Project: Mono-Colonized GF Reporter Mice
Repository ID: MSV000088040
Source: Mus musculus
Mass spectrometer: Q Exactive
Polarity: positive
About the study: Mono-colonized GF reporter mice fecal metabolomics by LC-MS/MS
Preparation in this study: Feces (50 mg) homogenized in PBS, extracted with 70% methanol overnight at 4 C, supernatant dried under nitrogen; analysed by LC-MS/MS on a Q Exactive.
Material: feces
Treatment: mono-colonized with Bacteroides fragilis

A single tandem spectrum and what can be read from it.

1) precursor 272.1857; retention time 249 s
MAJOR	95.086 [C7H11+]; 97.065 [C6H9O+]; 99.044 [C5H7O2+]; 123.081; 137.097
MODERATE	69.070 [C5H9+]; 99.081 [C6H11O+]; 101.060 [C5H9O2+]; 109.101 [C8H13+]; 115.076 [C6H11O2+]; 121.101; 123.117 [C9H15+]; 135.117 [C10H15+]; 141.091 [C8H13O2+]; 151.148 [C11H19+]; 157.086 [C8H13O3+]; 191.180; 227.201

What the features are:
1 (272.1857): Tentative composition C14H26NO4+. This ion alone may not settle the call.
